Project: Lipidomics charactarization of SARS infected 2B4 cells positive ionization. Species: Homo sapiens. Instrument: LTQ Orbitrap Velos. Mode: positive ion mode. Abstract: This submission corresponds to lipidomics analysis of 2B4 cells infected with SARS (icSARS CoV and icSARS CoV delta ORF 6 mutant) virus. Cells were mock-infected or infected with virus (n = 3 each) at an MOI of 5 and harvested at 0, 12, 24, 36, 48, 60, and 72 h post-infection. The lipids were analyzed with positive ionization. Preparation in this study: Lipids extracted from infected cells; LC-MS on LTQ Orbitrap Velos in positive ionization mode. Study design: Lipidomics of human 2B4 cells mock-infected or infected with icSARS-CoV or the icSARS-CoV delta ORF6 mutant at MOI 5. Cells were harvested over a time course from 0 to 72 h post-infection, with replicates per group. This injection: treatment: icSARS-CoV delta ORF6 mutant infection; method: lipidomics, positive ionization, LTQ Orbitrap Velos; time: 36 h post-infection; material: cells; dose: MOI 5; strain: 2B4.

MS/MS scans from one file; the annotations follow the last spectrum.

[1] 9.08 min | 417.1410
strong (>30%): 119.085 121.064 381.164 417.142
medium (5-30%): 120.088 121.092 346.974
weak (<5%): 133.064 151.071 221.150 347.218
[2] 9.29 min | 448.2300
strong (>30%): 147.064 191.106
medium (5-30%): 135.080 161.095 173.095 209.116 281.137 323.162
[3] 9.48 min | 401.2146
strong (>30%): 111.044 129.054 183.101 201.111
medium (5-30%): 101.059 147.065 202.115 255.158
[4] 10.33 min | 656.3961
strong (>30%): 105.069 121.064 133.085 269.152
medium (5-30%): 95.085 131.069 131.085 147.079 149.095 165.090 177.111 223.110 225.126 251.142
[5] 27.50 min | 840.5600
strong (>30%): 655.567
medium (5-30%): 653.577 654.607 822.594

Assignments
1 (417.1410): Ion C21H27ClNaO5+, likely [M+Na]+ of C21H27ClO5; structure open.
Annotated peaks: m/z 119.085 C9H11+ | m/z 121.064 C8H9O+ | m/z 133.064 C9H9O+ | m/z 381.164 C21H26NaO5+ | m/z 417.142 C21H27ClNaO5+ (precursor)
Ranked candidates for C21H27ClO5 [M+Na]+: CC(C)(c1ccc(OCC(O)CO)cc1)c1ccc(OCC(O)CCl)cc1 (0.24) | CC12C=CC(=O)C=C1CCC1C2C(O)CC2(C)C1CC(O)C2(O)C(=O)CCl (0.21) | CC12C=CC(=O)C=C1C(Cl)CC1C2C(O)CC2(C)C1CCC2(O)C(=O)CO (0.20) | Loteprednol, CC12C=CC(=O)C=C1CCC1C2C(O)CC2(C)C1CCC2(O)C(=O)OCCl (0.05) | other (0.30)
2 (448.2300): Ion C24H34NO7+, likely [M+NH4]+ of C24H30O7; structure open. Likely class: Benzene and substituted derivatives.
Annotated peaks: m/z 135.080 C9H11O+ | m/z 147.064 C6H11O4+ | m/z 161.095 C11H13O+ | m/z 173.095 C12H13O+ | m/z 191.106 C12H15O2+ | m/z 209.116 C12H17O3+ | m/z 281.137 C15H21O5+ | m/z 323.162 C21H23O3+
3 (401.2146): Ion formula C20H33O8+; adduct and structure open. Likely class: Carboxylic acids and derivatives.
Annotated peaks: m/z 101.059 C5H9O2+ | m/z 111.044 C6H7O2+ | m/z 129.054 C6H9O3+ | m/z 147.065 C6H11O4+ | m/z 183.101 C10H15O3+ | m/z 201.111 C10H17O4+ | m/z 255.158 C14H23O4+
4 (656.3961): Ion C34H58NO11+, likely [M+NH4]+ of C34H54O11; structure open.
Annotated peaks: m/z 95.085 C7H11+ | m/z 105.069 C8H9+ | m/z 121.064 C8H9O+ | m/z 131.069 C6H11O3+ | m/z 131.085 C10H11+ | m/z 133.085 C6H13O3+ | m/z 147.079 C10H11O+ | m/z 149.095 C10H13O+ | m/z 165.090 C10H13O2+ | m/z 177.111 C8H17O4+ | m/z 223.110 C16H15O+ | m/z 225.126 C16H17O+ | m/z 251.142 C18H19O+ | m/z 269.152 C18H21O2+
Ranked candidates for C34H54O11 [M+NH4]+: CC(c1ccccc1)c1ccc(OCCOCCOCCOCCOCCOCCOCCOCCOCCOCCO)cc1 (in silico) (0.08) | CC(c1ccccc1)c1ccccc1OCCOCCOCCOCCOCCOCCOCCOCCOCCOCCO (in silico) (0.03) | other (0.89)
5 (840.5600): Ion C46H83NO10P+, likely [M+H]+ of C46H82NO10P; structure open. Likely class: Glycerophospholipids.
Annotated peaks: m/z 655.567 C43H75O4+
